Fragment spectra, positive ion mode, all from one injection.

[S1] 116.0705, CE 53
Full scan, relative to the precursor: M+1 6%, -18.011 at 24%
STRONG (above 20% of base peak) at m/z 88.0393 [C3H6NO2+]; 71.0130 [C3H3O2+]; 70.0652 [C4H8N+]; 58.0655 [C3H8N+].
WEAK (below 20%) at m/z 116.0709 [C5H10NO2+ precursor]; 92.0001; 92.0050; 77.8850.
What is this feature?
Ion formula C5H10NO2+; adduct and structure open. May be an in-source fragment. (p = 1.00). Retention time: 6.2 min.

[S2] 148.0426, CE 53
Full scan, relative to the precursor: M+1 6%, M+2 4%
STRONG (above 20% of base peak) at m/z 58.9953 [C2H3S+]; 85.0107 [C4H5S+]; 148.0430 [C5H10NO2S+ precursor]; 64.9274; 131.0161 [C5H7O2S+]; 92.0019; 102.0373 [C4H8NS+].
WEAK (below 20%) at m/z 105.0006 [C3H5O2S+]; 86.9899 [C3H3OS+]; 76.0218 [C2H6NS+].
What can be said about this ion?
Ion formula C5H10NO2S+; adduct and structure open. Class: Carboxylic acids and derivatives. (p = 1.00). Retention time: 6.3 min.

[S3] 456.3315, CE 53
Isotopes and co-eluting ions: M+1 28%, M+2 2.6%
STRONG (above 20% of base peak) at m/z 85.0284 [C4H5O2+].
WEAK (below 20%) at m/z 86.0318; 60.0810 [C3H10N+]; 67.0544 [C5H7+]; 79.0542 [C6H7+]; 81.0700 [C6H9+]; 91.0544 [C7H7+]; 57.0338 [C3H5O+]; 95.0856 [C7H11+]; 55.0546 [C4H7+].
Which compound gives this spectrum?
Fragments are those of a acylcarnitine. Mass fits CAR 18:2;O2, C25H45NO6, as [M+H]+. Retention time: 6.3 min.

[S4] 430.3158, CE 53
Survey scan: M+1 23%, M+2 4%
STRONG (above 20% of base peak) at m/z 85.0285 [C4H5O2+].
WEAK (below 20%) at m/z 86.0318; 60.0811 [C3H10N+]; 57.0338 [C3H5O+]; 55.0546 [C4H7+]; 92.0029; 81.0699 [C6H9+]; 84.0808 [C5H10N+]; 69.0700; 83.0856.
What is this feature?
CAR 16:1;O2, C23H43NO6, [M+H]+; acylcarnitine by its class-specific fragments. Retention time: 6.3 min.

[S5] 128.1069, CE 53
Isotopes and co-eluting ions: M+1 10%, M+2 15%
STRONG (above 20% of base peak) at m/z 128.1070 [C7H14NO+ precursor]; 84.0808 [C5H10N+].
WEAK (below 20%) at m/z 110.0967 [C7H12N+]; 82.0654 [C5H8N+]; 58.9286; 53.9572.
Best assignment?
Likely formula C7H13NO ([M+H]+, ion C7H14NO+). (p = 0.86). Retention time: 6.4 min.

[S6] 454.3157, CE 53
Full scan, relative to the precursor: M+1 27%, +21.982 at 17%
STRONG (above 20% of base peak) at m/z 85.0284 [C4H5O2+]; 92.0028; 86.0318; 67.0543 [C5H7+].
WEAK (below 20%) at m/z 81.0699 [C6H9+]; 91.0542 [C7H7+]; 60.0812 [C3H10N+]; 105.0696 [C8H9+]; 57.0338 [C3H5O+]; 79.0541 [C6H7+].
Best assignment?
Lipid: CAR 18:3;O2 (C25H43NO6, [M+H]+). The places of the oxygens and of any double bond are not determined. Retention time: 6.4 min.

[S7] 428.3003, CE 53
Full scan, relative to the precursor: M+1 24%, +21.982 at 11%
STRONG (above 20% of base peak) at m/z 85.0285 [C4H5O2+].
WEAK (below 20%) at m/z 86.0318; 60.0812 [C3H10N+]; 67.0544 [C5H7+]; 91.0544 [C7H7+]; 55.0546 [C4H7+]; 79.0543 [C6H7+]; 81.0702 [C6H9+]; 57.0339 [C3H5O+]; 93.0702 [C7H9+].
Which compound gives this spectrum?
Level 3: CAR 16:2;O2 | C23H41NO6 | [M+H]+. Retention time: 6.4 min.

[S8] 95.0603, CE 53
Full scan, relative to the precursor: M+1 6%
STRONG (above 20% of base peak) at m/z 54.0342 [C3H4N+].
What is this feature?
Ion formula C5H7N2+; adduct and structure open. (p = 1.00). Retention time: 6.5 min.

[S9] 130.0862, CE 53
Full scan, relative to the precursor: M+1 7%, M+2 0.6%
STRONG (above 20% of base peak) at m/z 70.0653 [C4H8N+].
WEAK (below 20%) at m/z 130.0863 [C6H12NO2+ precursor]; 88.0394 [C3H6NO2+]; 71.0129 [C3H3O2+].
Which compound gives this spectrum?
Likely formula C6H11NO2 ([M+H]+, ion C6H12NO2+). (p = 0.97). Retention time: 6.5 min.
Candidates for C6H11NO2 [M+H]+, with the chance of each: 3-iminohexanoic acid, CCCC(=N)CC(=O)O (5%) | O=C(O)CC1CCCN1 (5%) | other (90%)

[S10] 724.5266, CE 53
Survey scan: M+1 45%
STRONG (above 20% of base peak) at m/z 91.0543 [C7H7+]; 67.0544 [C5H7+]; 79.0543 [C6H7+]; 55.0546 [C4H7+]; 362.2778; 95.0493 [C6H7O+]; 81.0699 [C6H9+]; 364.2607 [C18H39NO4P+]; 93.0698 [C7H9+]; 105.0701 [C8H9+].
Annotation?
Ion formula C41H75NO7P+; adduct and structure open. Class: Glycerophospholipids. (p = 0.96). Retention time: 6.5 min.

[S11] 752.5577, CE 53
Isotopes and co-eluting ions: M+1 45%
STRONG (above 20% of base peak) at m/z 91.0544 [C7H7+]; 67.0544 [C5H7+]; 79.0543 [C6H7+]; 55.0546 [C4H7+]; 81.0699 [C6H9+]; 95.0492 [C6H7O+]; 612.5443; 393.2967; 93.0699 [C7H9+]; 105.0698 [C8H9+].
What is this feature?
Ion formula C43H79NO7P+; adduct and structure open. Class: Glycerophospholipids. (p = 0.97). Retention time: 6.5 min.

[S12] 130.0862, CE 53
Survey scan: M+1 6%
STRONG (above 20% of base peak) at m/z 86.0964 [C5H12N+]; 72.0808 [C4H10N+].
WEAK (below 20%) at m/z 96.9905; 116.0093.
Identity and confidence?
Ion formula C6H12NO2+; adduct and structure open. (p = 0.99). Retention time: 6.6 min.

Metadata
Organism or sample type: Mus musculus
Instrument: Thermo Q Exactive Orbitrap
Study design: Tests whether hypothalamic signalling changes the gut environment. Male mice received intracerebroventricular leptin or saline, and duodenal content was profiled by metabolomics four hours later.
Sample metadata: material: duodenum intestinal content; dose: 3 µg per mouse; treatment: intracerebroventricular leptin; time: 4 h after injection; sample source: Intestinal content
Data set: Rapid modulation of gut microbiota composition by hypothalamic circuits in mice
